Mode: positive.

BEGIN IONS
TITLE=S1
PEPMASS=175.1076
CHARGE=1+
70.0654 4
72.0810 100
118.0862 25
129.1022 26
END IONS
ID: Ion formula C7H15N2O3+; adduct and structure open. Class: Carboxylic acids and derivatives. Eluted at 0.3 min.
Annotated peaks: 70.0654: C4H8N+; 72.0810: C4H10N+; 118.0862: C5H12NO2+ loss of C2H3NO; 129.1022: C6H13N2O+ loss of CH2O2

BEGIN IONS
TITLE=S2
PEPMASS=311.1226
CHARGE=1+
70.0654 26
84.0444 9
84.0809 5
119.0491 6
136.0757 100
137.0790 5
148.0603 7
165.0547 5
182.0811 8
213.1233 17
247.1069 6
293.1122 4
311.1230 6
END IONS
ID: Ion C14H19N2O6+, likely [M+H]+ of C14H18N2O6; structure open. Eluted at 0.4 min.
Annotated peaks: 70.0654: C4H8N+; 84.0444: C4H6NO+; 84.0809: C5H10N+; 119.0491: C8H7O+; 136.0757: C8H10NO+; 148.0603: C5H10NO4+; 165.0547: C9H9O3+; 182.0811: C9H12NO3+; 213.1233: C10H17N2O3+ loss of C4H2O3; 247.1069: C13H15N2O3+ loss of CH2O2 + H2O; 293.1122: C14H17N2O5+ loss of H2O; 311.1230: C14H19N2O6+ (precursor)
Chance of each structure for C14H18N2O6 [M+H]+: 0.49 tyrosylglutamic acid, NC(Cc1ccc(O)cc1)C(=O)NC(CCC(=O)O)C(=O)O; 0.51 none of these

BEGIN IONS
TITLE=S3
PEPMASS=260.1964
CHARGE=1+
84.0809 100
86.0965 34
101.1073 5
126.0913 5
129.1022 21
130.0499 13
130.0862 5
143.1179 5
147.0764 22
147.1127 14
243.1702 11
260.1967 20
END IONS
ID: Ion formula C12H26N3O3+; adduct and structure open. Eluted at 0.4 min.
Annotated peaks: 84.0809: C5H10N+; 86.0965: C5H12N+; 101.1073: C5H13N2+; 126.0913: C7H12NO+; 129.1022: C6H13N2O+; 130.0499: C5H8NO3+; 130.0862: C6H12NO2+; 143.1179: C7H15N2O+; 147.0764: C5H11N2O3+; 147.1127: C6H15N2O2+; 243.1702: C12H23N2O3+ loss of NH3; 260.1967: C12H26N3O3+ (precursor)

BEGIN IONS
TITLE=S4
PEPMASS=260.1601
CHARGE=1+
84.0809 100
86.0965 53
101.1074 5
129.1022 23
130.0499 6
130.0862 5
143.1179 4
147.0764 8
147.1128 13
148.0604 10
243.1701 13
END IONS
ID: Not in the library, but it fragments like Lysylvaline (CC(C)C(NC(=O)C(N)CCCCN)C(=O)O) offset by +13.9793 = +O -H2. Ion C11H22N3O4+, neutral C11H21N3O4. Most simply CH2 oxidized to a carbonyl, position undetermined. The scaffold is a hypothesis. Eluted at 0.4 min.
Annotated peaks: 84.0809: C5H10N+; 86.0965: C5H12N+; 101.1074: C5H13N2+; 129.1022: C6H13N2O+; 130.0499: C5H8NO3+; 130.0862: C6H12NO2+; 143.1179: C7H15N2O+; 147.1128: C6H15N2O2+; 148.0604: C5H10NO4+

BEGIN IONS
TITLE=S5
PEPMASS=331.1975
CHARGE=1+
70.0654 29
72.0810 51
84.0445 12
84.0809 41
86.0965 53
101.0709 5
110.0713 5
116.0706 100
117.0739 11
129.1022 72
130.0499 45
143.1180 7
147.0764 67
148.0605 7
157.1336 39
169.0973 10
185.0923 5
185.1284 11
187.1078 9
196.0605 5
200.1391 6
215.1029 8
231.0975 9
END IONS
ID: Ion C14H27N4O5+, likely [M+H]+ of C14H26N4O5; structure open. Eluted at 0.4 min.
Annotated peaks: 70.0654: C4H8N+; 72.0810: C4H10N+; 84.0445: C4H6NO+; 84.0809: C5H10N+; 86.0965: C5H12N+; 101.0709: C4H9N2O+; 110.0713: C5H8N3+; 116.0706: C5H10NO2+; 129.1022: C6H13N2O+; 130.0499: C5H8NO3+; 143.1180: C7H15N2O+; 147.0764: C5H11N2O3+; 148.0605: C5H10NO4+; 157.1336: C8H17N2O+; 169.0973: C8H13N2O2+; 185.0923: C8H13N2O3+; 185.1284: C9H17N2O2+; 187.1078: C8H15N2O3+; 200.1391: C9H18N3O2+; 215.1029: C9H15N2O4+; 231.0975: C9H15N2O5+
Chance of each structure for C14H26N4O5 [M+H]+: 0.10 Ala-Leu-Gln, CC(C)CC(NC(=O)C(C)N)C(=O)NC(CCC(N)=O)C(=O)O; 0.06 Ile-Ala-Gln, CCC(C)C(N)C(=O)NC(C)C(=O)NC(CCC(N)=O)C(=O)O; 0.05 Leu-Ala-Gln, CC(C)CC(N)C(=O)NC(C)C(=O)NC(CCC(N)=O)C(=O)O; 0.05 Ala-Ile-Gln, CCC(C)C(NC(=O)C(C)N)C(=O)NC(CCC(N)=O)C(=O)O; 0.74 none of these

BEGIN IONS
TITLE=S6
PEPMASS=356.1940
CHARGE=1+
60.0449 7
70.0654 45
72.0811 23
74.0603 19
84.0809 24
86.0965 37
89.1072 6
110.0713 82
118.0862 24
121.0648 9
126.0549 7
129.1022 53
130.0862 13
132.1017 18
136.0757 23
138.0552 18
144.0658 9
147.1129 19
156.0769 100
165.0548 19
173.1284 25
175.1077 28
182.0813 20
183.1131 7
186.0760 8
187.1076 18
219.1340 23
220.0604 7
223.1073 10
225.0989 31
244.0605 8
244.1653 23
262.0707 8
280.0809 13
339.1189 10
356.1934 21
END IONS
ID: Ion C15H26N5O5+, likely [M+H]+ of C15H25N5O5; structure open. Eluted at 0.4 min.
Annotated peaks: 60.0449: C2H6NO+; 70.0654: C4H8N+; 72.0811: C4H10N+; 74.0603: C3H8NO+; 84.0809: C5H10N+; 86.0965: C5H12N+; 89.1072: C4H13N2+; 110.0713: C5H8N3+; 118.0862: C5H12NO2+; 121.0648: C8H9O+; 126.0549: C6H8NO2+; 129.1022: C6H13N2O+; 130.0862: C6H12NO2+; 132.1017: C6H14NO2+; 136.0757: C8H10NO+; 138.0552: C7H8NO2+; 144.0658: C6H10NO3+; 147.1129: C6H15N2O2+; 156.0769: C6H10N3O2+; 165.0548: C9H9O3+; 173.1284: C8H17N2O2+; 175.1077: C7H15N2O3+; 182.0813: C9H12NO3+; 183.1131: C9H15N2O2+; 186.0760: C8H12NO4+; 187.1076: C8H15N2O3+; 219.1340: C9H19N2O4+; 223.1073: C11H15N2O3+; 225.0989: C9H13N4O3+; 244.1653: C11H22N3O3+; 356.1934: C15H26N5O5+ (precursor)

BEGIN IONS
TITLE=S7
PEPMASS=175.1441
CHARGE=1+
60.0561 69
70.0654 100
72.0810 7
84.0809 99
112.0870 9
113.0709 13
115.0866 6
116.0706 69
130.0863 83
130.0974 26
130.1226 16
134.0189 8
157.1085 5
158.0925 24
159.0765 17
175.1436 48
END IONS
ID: Ion formula C8H19N2O2+; adduct and structure open. Class: Carboxylic acids and derivatives. Eluted at 0.2 min.
Annotated peaks: 70.0654: C4H8N+; 72.0810: C4H10N+; 84.0809: C5H10N+ loss of C3H9NO2; 113.0709: C5H9N2O+ loss of C3H10O; 115.0866: C5H11N2O+ loss of C3H8O; 116.0706: C5H10NO2+ loss of C3H9N; 130.0863: C6H12NO2+ loss of C2H7N; 130.1226: C7H16NO+ loss of CH3NO; 175.1436: C8H19N2O2+ (precursor)

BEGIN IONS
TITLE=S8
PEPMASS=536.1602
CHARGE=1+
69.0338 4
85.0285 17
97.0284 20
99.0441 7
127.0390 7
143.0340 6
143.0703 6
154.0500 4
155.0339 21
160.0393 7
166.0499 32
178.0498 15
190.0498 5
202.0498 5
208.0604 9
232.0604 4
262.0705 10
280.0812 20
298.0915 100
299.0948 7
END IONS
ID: Precursor ion composition C21H30NO15+; no structure assigned. Eluted at 0.4 min.
Annotated peaks: 69.0338: C4H5O+; 85.0285: C4H5O2+; 97.0284: C5H5O2+; 99.0441: C5H7O2+; 127.0390: C6H7O3+; 143.0340: C6H7O4+; 143.0703: C7H11O3+; 154.0500: C7H8NO3+; 155.0339: C7H7O4+; 160.0393: C9H6NO2+; 166.0499: C8H8NO3+; 178.0498: C9H8NO3+; 190.0498: C10H8NO3+; 202.0498: C11H8NO3+; 208.0604: C10H10NO4+; 232.0604: C12H10NO4+; 262.0705: C13H12NO5+; 280.0812: C13H14NO6+; 298.0915: C13H16NO7+

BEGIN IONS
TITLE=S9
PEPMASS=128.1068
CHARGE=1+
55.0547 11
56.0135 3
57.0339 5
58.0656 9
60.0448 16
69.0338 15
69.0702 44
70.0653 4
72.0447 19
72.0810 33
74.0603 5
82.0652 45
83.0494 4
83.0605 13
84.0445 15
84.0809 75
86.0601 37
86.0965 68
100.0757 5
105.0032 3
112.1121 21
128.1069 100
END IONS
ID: Ion formula C7H14NO+; adduct and structure open. Possibly formed in the source. Eluted at 0.3 min.
Annotated peaks: 55.0547: C4H7+ loss of C3H7NO; 56.0135: C2H2NO+ loss of C5H12; 57.0339: C3H5O+ loss of C4H9N; 58.0656: C3H8N+ loss of C4H6O; 60.0448: C2H6NO+ loss of C5H8; 69.0338: C4H5O+ loss of C3H9N; 69.0702: C5H9+ loss of C2H5NO; 70.0653: C4H8N+ loss of C3H6O; 72.0447: C3H6NO+ loss of C4H8; 72.0810: C4H10N+ loss of C3H4O; 74.0603: C3H8NO+ loss of C4H6; 82.0652: C5H8N+ loss of C2H6O; 83.0494: C5H7O+ loss of C2H7N; 84.0445: C4H6NO+ loss of C3H8; 84.0809: C5H10N+ loss of C2H4O; 86.0601: C4H8NO+ loss of C3H6; 86.0965: C5H12N+ loss of C2H2O; 100.0757: C5H10NO+ loss of C2H4; 128.1069: C7H14NO+ (precursor)

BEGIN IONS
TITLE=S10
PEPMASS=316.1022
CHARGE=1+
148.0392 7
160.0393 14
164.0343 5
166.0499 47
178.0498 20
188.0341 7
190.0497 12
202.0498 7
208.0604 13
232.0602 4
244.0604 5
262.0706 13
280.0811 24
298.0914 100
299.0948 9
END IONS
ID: Level 3: related to the [M+H]+ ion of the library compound, O=C(O)c1ccc(O)c(NCC(O)C(O)C(O)CO)c1, with +CO (+27.9949 Da). So [M+H]+ of C13H17NO8. The link is tentative. Eluted at 0.4 min.
Annotated peaks: 148.0392: C8H6NO2+; 164.0343: C8H6NO3+; 166.0499: C8H8NO3+; 178.0498: C9H8NO3+; 190.0497: C10H8NO3+; 202.0498: C11H8NO3+; 208.0604: C10H10NO4+; 232.0602: C12H10NO4+ loss of CH8O4; 244.0604: C13H10NO4+ loss of H8O4; 262.0706: C13H12NO5+ loss of 3 H2O; 280.0811: C13H14NO6+ loss of 2 H2O; 298.0914: C13H16NO7+ loss of H2O

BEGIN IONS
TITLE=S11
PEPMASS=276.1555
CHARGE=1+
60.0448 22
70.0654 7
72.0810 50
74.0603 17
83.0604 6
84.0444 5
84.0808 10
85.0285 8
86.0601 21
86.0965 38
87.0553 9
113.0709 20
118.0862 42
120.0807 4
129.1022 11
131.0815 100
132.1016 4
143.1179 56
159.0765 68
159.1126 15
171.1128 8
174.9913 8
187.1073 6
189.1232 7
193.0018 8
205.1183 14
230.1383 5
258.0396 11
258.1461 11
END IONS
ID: Ion C11H22N3O5+, likely [M+H]+ of C11H21N3O5; structure open. Eluted at 0.4 min.
Annotated peaks: 60.0448: C2H6NO+; 70.0654: C4H8N+; 72.0810: C4H10N+; 74.0603: C3H8NO+; 83.0604: C4H7N2+; 84.0444: C4H6NO+; 84.0808: C5H10N+; 85.0285: C4H5O2+; 86.0601: C4H8NO+; 86.0965: C5H12N+; 87.0553: C3H7N2O+; 113.0709: C5H9N2O+; 118.0862: C5H12NO2+; 120.0807: C8H10N+; 129.1022: C6H13N2O+; 131.0815: C5H11N2O2+; 132.1016: C6H14NO2+; 143.1179: C7H15N2O+; 159.0765: C6H11N2O3+; 159.1126: C7H15N2O2+; 171.1128: C8H15N2O2+; 187.1073: C8H15N2O3+ loss of C3H7NO2; 189.1232: C8H17N2O3+ loss of C3H5NO2; 205.1183: C8H17N2O4+ loss of C3H5NO; 258.1461: C11H20N3O4+ loss of H2O
Chance of each structure for C11H21N3O5 [M+H]+: 0.29 Gly-Thr-Val, CC(C)C(NC(=O)C(NC(=O)CN)C(C)O)C(=O)O; 0.13 Ser-Ala-Val, CC(NC(=O)C(N)CO)C(=O)NC(C(=O)O)C(C)C; 0.03 Ala-Ser-Val, CC(N)C(=O)NC(CO)C(=O)NC(C(=O)O)C(C)C; 0.55 none of these

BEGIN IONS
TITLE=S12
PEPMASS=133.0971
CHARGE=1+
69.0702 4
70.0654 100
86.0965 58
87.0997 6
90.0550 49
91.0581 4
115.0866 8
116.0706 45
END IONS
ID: Ion formula C5H13N2O2+; adduct and structure open. Eluted at 0.3 min.
Annotated peaks: 70.0654: C4H8N+ loss of CH5NO2; 90.0550: C3H8NO2+ loss of C2H5N; 115.0866: C5H11N2O+ loss of H2O; 116.0706: C5H10NO2+ loss of NH3

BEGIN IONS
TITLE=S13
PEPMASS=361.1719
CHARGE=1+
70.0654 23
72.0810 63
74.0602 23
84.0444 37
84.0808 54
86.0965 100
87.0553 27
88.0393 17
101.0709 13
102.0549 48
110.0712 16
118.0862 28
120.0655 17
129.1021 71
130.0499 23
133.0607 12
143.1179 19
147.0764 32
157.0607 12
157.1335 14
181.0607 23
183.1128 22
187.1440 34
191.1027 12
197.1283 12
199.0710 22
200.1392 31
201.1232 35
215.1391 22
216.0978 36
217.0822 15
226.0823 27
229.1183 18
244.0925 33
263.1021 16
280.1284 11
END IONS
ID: Ion C14H25N4O7+, likely [M+H]+ of C14H24N4O7; structure open. Eluted at 0.4 min.
Annotated peaks: 70.0654: C4H8N+; 72.0810: C4H10N+; 74.0602: C3H8NO+; 84.0444: C4H6NO+; 84.0808: C5H10N+; 86.0965: C5H12N+; 87.0553: C3H7N2O+; 88.0393: C3H6NO2+; 101.0709: C4H9N2O+; 102.0549: C4H8NO2+; 110.0712: C5H8N3+; 118.0862: C5H12NO2+; 120.0655: C4H10NO3+; 129.1021: C6H13N2O+; 130.0499: C5H8NO3+; 133.0607: C4H9N2O3+; 143.1179: C7H15N2O+; 147.0764: C5H11N2O3+; 157.0607: C6H9N2O3+; 157.1335: C8H17N2O+; 181.0607: C8H9N2O3+; 183.1128: C9H15N2O2+; 187.1440: C9H19N2O2+; 191.1027: C7H15N2O4+; 197.1283: C10H17N2O2+; 199.0710: C8H11N2O4+; 200.1392: C9H18N3O2+; 201.1232: C9H17N2O3+; 215.1391: C10H19N2O3+; 216.0978: C8H14N3O4+; 217.0822: C8H13N2O5+; 226.0823: C9H12N3O4+; 229.1183: C10H17N2O4+; 244.0925: C9H14N3O5+; 263.1021: C13H15N2O4+ loss of CH10N2O3; 280.1284: C13H18N3O4+ loss of CH7NO3

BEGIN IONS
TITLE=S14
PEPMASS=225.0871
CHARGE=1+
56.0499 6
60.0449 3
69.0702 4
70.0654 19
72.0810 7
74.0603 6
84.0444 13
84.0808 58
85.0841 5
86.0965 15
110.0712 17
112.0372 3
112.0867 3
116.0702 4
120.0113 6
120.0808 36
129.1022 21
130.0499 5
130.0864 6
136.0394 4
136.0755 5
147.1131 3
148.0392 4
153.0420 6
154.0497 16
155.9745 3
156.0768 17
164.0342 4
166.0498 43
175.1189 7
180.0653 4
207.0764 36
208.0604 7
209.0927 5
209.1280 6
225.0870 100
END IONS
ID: Ion C10H13N2O4+, likely [M+H]+ of C10H12N2O4; structure open. Eluted at 0.4 min.
Annotated peaks: 56.0499: C3H6N+; 60.0449: C2H6NO+; 69.0702: C5H9+; 70.0654: C4H8N+; 72.0810: C4H10N+; 74.0603: C3H8NO+; 84.0444: C4H6NO+; 84.0808: C5H10N+; 116.0702: C5H10NO2+; 120.0808: C8H10N+; 130.0499: C5H8NO3+ loss of C5H5NO; 136.0394: C7H6NO2+ loss of C3H7NO2; 136.0755: C8H10NO+ loss of C2H3NO3; 148.0392: C8H6NO2+ loss of C2H7NO2; 154.0497: C7H8NO3+ loss of C3H5NO; 164.0342: C8H6NO3+ loss of C2H7NO; 166.0498: C8H8NO3+ loss of C2H5NO; 180.0653: C9H10NO3+ loss of CH3NO; 207.0764: C10H11N2O3+ loss of H2O; 208.0604: C10H10NO4+ loss of NH3; 225.0870: C10H13N2O4+ (precursor)

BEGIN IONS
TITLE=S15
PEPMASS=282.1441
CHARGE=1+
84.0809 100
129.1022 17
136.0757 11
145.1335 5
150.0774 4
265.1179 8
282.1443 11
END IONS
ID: Best ion formula, uncertain: C13H20N3O4+. Eluted at 0.3 min.
Annotated peaks: 84.0809: C5H10N+; 129.1022: C6H13N2O+; 136.0757: C8H10NO+; 145.1335: C7H17N2O+; 265.1179: C13H17N2O4+ loss of NH3; 282.1443: C13H20N3O4+ (precursor)

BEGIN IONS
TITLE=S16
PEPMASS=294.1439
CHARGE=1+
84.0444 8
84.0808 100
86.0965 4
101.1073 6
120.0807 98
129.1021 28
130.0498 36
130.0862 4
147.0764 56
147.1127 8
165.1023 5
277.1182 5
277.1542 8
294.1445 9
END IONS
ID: Formula C14H19N3O4, ion [M+H]+. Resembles Phe-Gln (C(N)(Cc1ccccc1)C(=O)NC(CCC(N)=O)C(=O)O) but not peak for peak; possibly an isomer. Eluted at 0.5 min.
Annotated peaks: 84.0444: C4H6NO+; 84.0808: C5H10N+; 86.0965: C5H12N+; 101.1073: C5H13N2+; 120.0807: C8H10N+; 129.1021: C6H13N2O+; 130.0498: C5H8NO3+; 130.0862: C6H12NO2+; 147.0764: C5H11N2O3+; 147.1127: C6H15N2O2+; 165.1023: C9H13N2O+; 277.1182: C14H17N2O4+ loss of NH3; 294.1445: C14H20N3O4+ (precursor)

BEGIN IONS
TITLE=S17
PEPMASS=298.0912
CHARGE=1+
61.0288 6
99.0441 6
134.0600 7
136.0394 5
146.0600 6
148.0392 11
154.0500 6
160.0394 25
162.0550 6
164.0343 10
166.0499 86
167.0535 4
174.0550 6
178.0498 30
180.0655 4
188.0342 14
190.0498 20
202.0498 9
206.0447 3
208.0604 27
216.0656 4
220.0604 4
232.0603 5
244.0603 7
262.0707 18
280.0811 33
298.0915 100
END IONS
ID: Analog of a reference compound (CC(O)(CC(Nc1cc(C(=O)O)ccc1O)C(=O)O)C(=O)O); mass difference -15.9949, -O. That gives C13H15NO7 ([M+H]+). The link is tentative. Eluted at 0.4 min.
Annotated peaks: 134.0600: C8H8NO+; 136.0394: C7H6NO2+; 146.0600: C9H8NO+; 148.0392: C8H6NO2+; 154.0500: C7H8NO3+; 160.0394: C9H6NO2+; 162.0550: C9H8NO2+; 164.0343: C8H6NO3+; 166.0499: C8H8NO3+; 174.0550: C10H8NO2+; 178.0498: C9H8NO3+; 180.0655: C9H10NO3+; 190.0498: C10H8NO3+; 206.0447: C10H8NO4+ loss of C3H8O3; 208.0604: C10H10NO4+ loss of C3H6O3; 216.0656: C12H10NO3+ loss of CH6O4; 232.0603: C12H10NO4+ loss of CH6O3; 244.0603: C13H10NO4+ loss of 3 H2O; 262.0707: C13H12NO5+ loss of 2 H2O; 280.0811: C13H14NO6+ loss of H2O; 298.0915: C13H16NO7+ (precursor)

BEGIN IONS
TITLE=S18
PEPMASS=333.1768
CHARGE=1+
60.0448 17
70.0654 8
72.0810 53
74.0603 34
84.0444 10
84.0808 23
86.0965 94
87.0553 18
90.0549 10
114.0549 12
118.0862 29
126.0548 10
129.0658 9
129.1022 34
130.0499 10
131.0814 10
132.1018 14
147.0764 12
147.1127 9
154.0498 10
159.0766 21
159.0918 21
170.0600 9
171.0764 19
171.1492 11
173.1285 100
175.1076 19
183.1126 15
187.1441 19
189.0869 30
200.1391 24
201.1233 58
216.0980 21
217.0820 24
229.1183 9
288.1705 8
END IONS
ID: Ion C13H25N4O6+, likely [M+H]+ of C13H24N4O6; structure open. Eluted at 0.4 min.
Annotated peaks: 60.0448: C2H6NO+; 70.0654: C4H8N+; 72.0810: C4H10N+; 74.0603: C3H8NO+; 84.0444: C4H6NO+; 84.0808: C5H10N+; 86.0965: C5H12N+; 87.0553: C3H7N2O+; 90.0549: C3H8NO2+; 114.0549: C5H8NO2+; 118.0862: C5H12NO2+; 126.0548: C6H8NO2+; 129.0658: C5H9N2O2+; 129.1022: C6H13N2O+; 130.0499: C5H8NO3+; 131.0814: C5H11N2O2+; 132.1018: C6H14NO2+; 147.0764: C5H11N2O3+; 147.1127: C6H15N2O2+; 154.0498: C7H8NO3+; 159.0766: C6H11N2O3+; 159.0918: C10H11N2+; 170.0600: C11H8NO+; 171.0764: C7H11N2O3+; 171.1492: C9H19N2O+; 173.1285: C8H17N2O2+; 175.1076: C7H15N2O3+; 183.1126: C9H15N2O2+; 187.1441: C9H19N2O2+; 189.0869: C7H13N2O4+; 200.1391: C9H18N3O2+; 201.1233: C9H17N2O3+; 216.0980: C8H14N3O4+; 217.0820: C8H13N2O5+; 229.1183: C10H17N2O4+

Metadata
Species: Homo sapiens
Mass spectrometer: Q Exactive
Study design: Human stool samples from people with inflammatory bowel disease were analysed by untargeted LC-MS/MS in positive mode. The set includes solvent blanks, washes, standard mixes and a QC.
Preparation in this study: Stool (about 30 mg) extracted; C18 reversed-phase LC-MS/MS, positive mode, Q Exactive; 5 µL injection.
This injection: clinical group: inflammatory bowel disease; method: C18 reversed-phase, positive mode, Q Exactive; material: feces
Project: SEED - Hyperbaric
